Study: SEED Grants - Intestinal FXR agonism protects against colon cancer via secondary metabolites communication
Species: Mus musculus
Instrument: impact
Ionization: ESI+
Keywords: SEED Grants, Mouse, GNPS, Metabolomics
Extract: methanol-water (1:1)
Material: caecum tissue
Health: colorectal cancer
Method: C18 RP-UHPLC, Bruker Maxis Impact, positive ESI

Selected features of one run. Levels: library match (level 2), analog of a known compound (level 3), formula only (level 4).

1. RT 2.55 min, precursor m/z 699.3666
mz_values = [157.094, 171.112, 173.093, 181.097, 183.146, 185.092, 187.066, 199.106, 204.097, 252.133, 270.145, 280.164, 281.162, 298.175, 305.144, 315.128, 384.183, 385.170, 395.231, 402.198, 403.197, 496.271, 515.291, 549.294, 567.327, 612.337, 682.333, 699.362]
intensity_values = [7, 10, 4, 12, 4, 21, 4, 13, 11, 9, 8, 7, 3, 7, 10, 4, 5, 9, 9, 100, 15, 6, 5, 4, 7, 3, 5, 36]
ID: Likely formula C30H50N8O11 ([M+H]+, ion C30H51N8O11+).
Fragment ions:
  171.112 C8H15N2O2+
  181.097 C9H13N2O2+
  185.092 C8H13N2O3+
  252.133 C12H18N3O3+
  280.164 C14H22N3O3+
  395.231 C24H31N2O3+
  699.362 precursor

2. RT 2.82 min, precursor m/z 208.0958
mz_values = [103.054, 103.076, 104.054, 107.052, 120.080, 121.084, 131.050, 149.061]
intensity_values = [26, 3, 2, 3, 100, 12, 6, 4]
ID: [M+H]+ of N-acetylphenylalanine (C11H13NO3); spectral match. CC(=O)NC(Cc1ccccc1)C(=O)O. (Carboxylic acids and derivatives).
Fragment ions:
  103.054 C8H7+
  120.080 C8H10N+ phenylalanine immonium
  131.050 C9H7O+ loss of C2H7NO2
  149.061 C9H9O2+ (*C(Cc1ccccc1)C(=O)O)

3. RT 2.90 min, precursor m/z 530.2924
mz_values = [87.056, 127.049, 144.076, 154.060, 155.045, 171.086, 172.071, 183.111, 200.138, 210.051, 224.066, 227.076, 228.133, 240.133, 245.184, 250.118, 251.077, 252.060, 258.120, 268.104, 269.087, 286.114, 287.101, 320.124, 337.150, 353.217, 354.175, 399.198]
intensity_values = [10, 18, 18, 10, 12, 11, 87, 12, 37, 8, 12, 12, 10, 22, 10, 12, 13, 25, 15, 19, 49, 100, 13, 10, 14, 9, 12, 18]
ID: Likely formula C22H39N7O8 ([M+H]+, ion C22H40N7O8+). Class: Polypeptides.
Fragment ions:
  127.049 C5H7N2O2+
  144.076 C5H10N3O2+
  154.060 C6H8N3O2+
  155.045 C6H7N2O3+
  171.086 C6H11N4O2+
  172.071 C6H10N3O3+
  200.138 C9H18N3O2+
  228.133 C10H18N3O3+
  240.133 C11H18N3O3+
  250.118 C12H16N3O3+
  258.120 C9H16N5O4+
  269.087 C10H13N4O5+
  286.114 C10H16N5O5+
  287.101 C15H15N2O4+
  320.124 C17H20O6+•
  337.150 C15H21N4O5+

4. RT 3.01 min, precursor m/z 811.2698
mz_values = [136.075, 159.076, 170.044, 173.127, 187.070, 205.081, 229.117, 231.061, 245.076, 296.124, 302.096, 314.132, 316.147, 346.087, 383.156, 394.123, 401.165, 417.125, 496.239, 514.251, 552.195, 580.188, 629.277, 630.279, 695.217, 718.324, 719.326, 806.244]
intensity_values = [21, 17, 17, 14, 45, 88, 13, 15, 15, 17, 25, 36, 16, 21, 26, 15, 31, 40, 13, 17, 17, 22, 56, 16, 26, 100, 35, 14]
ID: Unassigned.

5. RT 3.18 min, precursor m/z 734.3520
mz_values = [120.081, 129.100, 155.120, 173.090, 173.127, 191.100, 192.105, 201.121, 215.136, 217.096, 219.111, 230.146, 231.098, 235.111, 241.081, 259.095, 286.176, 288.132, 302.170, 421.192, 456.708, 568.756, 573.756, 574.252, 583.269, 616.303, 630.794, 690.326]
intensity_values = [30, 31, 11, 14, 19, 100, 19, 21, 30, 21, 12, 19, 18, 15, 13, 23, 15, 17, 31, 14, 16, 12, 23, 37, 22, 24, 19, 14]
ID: Not annotated.

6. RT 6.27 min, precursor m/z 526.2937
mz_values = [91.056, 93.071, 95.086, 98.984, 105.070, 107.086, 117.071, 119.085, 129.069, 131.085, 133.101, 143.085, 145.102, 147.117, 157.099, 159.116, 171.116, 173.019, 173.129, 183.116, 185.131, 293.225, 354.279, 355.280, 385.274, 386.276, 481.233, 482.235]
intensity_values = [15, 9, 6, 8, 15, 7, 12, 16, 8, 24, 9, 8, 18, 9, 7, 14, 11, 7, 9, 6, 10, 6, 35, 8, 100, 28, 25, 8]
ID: Composition C27H45NO7P+; not identified further. Class: Glycerophospholipids.
Fragment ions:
  95.086 C7H11+
  98.984 H4O4P+
  105.070 C8H9+
  107.086 C8H11+
  119.085 C9H11+
  129.069 C10H9+
  131.085 C10H11+
  133.101 C10H13+
  143.085 C11H11+
  145.102 C11H13+
  147.117 C11H15+
  159.116 C12H15+
  171.116 C13H15+
  173.019 C3H10O6P+
  183.116 C14H15+
  185.131 C14H17+
  354.279 C24H36NO+
  385.274 C25H37O3+
  481.233 C25H38O7P+ loss of C2H7N

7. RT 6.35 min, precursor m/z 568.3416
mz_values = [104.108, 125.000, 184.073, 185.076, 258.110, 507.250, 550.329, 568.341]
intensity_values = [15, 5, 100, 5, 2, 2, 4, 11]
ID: Level 3: LPC 22:6 | C30H50NO7P | [M+H]+.
Fragment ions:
  104.108 C5H14NO+
  125.000 C2H6O4P+
  568.341 precursor

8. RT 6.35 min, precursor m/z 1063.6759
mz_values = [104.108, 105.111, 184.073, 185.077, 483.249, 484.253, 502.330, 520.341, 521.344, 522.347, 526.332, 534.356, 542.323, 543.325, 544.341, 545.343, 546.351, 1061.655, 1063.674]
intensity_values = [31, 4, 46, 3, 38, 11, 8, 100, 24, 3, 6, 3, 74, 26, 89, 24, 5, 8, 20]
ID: Unassigned.

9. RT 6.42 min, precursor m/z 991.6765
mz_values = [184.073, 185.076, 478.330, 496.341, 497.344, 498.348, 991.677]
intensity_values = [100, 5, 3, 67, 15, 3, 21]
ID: Composition C48H101N2O14P2+; not identified further. Class: Glycerophospholipids.

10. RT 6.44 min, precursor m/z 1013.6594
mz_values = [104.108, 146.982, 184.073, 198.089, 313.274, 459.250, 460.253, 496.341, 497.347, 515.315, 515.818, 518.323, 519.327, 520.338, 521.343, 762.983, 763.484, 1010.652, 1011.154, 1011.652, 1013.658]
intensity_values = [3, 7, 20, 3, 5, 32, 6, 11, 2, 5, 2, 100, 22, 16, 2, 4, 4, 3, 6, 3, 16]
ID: Composition C48H100N2NaO14P2+; not identified further. Class: Glycerophospholipids.
Fragment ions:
  146.982 C2H5NaO4P+

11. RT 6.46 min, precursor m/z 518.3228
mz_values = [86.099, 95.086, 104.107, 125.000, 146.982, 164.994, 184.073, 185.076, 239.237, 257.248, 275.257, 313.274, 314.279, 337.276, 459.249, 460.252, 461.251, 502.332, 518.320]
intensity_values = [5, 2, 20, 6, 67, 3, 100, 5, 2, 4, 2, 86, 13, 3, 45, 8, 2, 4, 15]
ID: Composition C24H50NNaO7P+; not identified further. Class: Glycerophospholipids.
Fragment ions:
  104.107 C5H14NO+
  146.982 C2H5NaO4P+
  257.248 C16H33O2+
  313.274 C19H37O3+
  459.249 C21H41NaO7P+ loss of C3H9N
  518.320 precursor

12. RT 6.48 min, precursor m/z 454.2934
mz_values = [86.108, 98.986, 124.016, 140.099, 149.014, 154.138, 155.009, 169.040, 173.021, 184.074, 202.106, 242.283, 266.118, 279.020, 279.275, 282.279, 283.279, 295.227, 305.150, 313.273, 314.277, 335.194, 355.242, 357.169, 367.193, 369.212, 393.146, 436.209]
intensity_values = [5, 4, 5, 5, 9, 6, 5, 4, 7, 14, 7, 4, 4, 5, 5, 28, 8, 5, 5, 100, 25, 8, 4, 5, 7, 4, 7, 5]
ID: Composition C21H45NO7P+; not identified further. Class: Glycerophospholipids.
Fragment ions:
  124.016 C2H7NO3P+
  155.009 C3H8O5P+
  173.021 C3H10O6P+
  202.106 C9H16NO4+
  242.283 C16H36N+
  282.279 C18H36NO+
  295.227 C18H31O3+
  313.273 C19H37O3+

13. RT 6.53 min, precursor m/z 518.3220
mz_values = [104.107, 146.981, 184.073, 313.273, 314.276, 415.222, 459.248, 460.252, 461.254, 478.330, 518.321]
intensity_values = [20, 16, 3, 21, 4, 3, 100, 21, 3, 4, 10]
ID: C24H50NO7P, [M+Na]+: LPC 16:0 or an isomer (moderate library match). Compound class: lysophosphatidylcholine.
Fragment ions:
  104.107 C5H14NO+
  146.981 C2H5NaO4P+
  313.273 C19H37O3+
  415.222 C19H37NaO6P+
  459.248 C21H41NaO7P+ loss of C3H9N
  518.321 precursor

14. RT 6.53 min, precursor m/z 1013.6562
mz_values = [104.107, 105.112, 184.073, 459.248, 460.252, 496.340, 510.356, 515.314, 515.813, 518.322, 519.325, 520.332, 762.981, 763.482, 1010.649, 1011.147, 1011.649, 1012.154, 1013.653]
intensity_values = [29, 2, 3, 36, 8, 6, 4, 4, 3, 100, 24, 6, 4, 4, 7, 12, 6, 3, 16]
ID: Composition C48H100N2NaO14P2+; not identified further. Class: Glycerophospholipids.
Fragment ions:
  104.107 C5H14NO+

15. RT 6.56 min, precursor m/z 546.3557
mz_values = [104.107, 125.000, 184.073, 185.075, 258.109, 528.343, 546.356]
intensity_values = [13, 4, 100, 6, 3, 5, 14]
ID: LPC 20:3, C28H52NO7P, [M+H]+; lysophosphatidylcholine by its class-specific fragments.
Fragment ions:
  104.107 C5H14NO+
  125.000 C2H6O4P+
  528.343 C28H51NO6P+ loss of H2O
  546.356 precursor

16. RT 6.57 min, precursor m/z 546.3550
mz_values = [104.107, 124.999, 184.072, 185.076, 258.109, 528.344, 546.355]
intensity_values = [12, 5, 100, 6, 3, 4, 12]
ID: Level 3: LPC 20:3 | C28H52NO7P | [M+H]+.
Fragment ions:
  104.107 C5H14NO+
  124.999 C2H6O4P+
  546.355 precursor

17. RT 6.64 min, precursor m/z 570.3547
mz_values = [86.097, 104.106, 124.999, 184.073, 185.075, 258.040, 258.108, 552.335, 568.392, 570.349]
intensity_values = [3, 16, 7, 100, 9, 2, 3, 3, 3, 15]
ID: [M+H]+ of LPC 22:5, C30H52NO7P (rule-based lipid annotation).
Fragment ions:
  104.106 C5H14NO+
  124.999 C2H6O4P+
  570.349 precursor

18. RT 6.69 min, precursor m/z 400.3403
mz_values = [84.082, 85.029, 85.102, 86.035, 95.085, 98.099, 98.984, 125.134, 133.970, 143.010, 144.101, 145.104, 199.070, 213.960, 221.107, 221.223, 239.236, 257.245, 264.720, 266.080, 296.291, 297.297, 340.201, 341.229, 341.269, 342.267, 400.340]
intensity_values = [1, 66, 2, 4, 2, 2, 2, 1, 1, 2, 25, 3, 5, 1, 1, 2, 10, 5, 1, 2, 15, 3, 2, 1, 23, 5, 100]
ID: acylcarnitine; CAR 16:0; C23H45NO4; [M+H]+.
Fragment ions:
  85.029 C4H5O2+
  144.101 C7H14NO2+
  239.236 C16H31O+
  341.269 C20H37O4+ loss of C3H9N

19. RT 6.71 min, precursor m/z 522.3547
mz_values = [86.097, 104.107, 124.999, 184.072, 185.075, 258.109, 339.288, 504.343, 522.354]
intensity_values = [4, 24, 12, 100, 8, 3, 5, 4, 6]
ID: [M+H]+ of LPC 18:1, C26H52NO7P (rule-based lipid annotation). The chain is known only by its carbons and double bonds.
Fragment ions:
  86.097 C5H12N+
  104.107 C5H14NO+
  124.999 C2H6O4P+
  339.288 C21H39O3+
  522.354 precursor

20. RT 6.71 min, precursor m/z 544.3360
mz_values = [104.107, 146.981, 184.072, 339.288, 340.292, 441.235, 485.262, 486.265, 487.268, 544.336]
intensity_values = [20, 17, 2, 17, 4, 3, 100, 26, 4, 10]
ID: Likely formula C26H52NO7P ([M+Na]+, ion C26H52NNaO7P+).
Fragment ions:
  104.107 C5H14NO+
  146.981 C2H5NaO4P+
  485.262 C23H43NaO7P+ loss of C3H9N
  544.336 precursor

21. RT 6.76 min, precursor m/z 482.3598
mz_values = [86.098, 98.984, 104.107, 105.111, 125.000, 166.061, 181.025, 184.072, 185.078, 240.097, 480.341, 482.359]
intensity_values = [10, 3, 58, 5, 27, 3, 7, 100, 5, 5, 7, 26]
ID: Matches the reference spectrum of LPC O-16:0: C24H52NO6P, ion [M+H]+.
Fragment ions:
  98.984 H4O4P+
  104.107 C5H14NO+
  125.000 C2H6O4P+
  166.061 C5H13NO3P+
  482.359 precursor

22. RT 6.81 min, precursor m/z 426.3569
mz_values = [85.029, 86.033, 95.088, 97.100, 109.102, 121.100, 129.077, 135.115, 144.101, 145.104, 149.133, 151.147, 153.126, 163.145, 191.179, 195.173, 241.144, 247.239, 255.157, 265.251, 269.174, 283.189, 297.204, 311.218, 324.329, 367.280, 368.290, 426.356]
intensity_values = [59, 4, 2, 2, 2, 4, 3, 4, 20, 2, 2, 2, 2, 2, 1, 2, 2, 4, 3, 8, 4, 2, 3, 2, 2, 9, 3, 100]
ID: Lipid: CAR 18:1 (C25H47NO4, [M+H]+).
Fragment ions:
  121.100 C9H13+
  144.101 C7H14NO2+
  149.133 C11H17+
  241.144 C13H21O4+
  255.157 C14H23O4+
  265.251 C18H33O+
  269.174 C15H25O4+
  297.204 C17H29O4+
  426.356 precursor
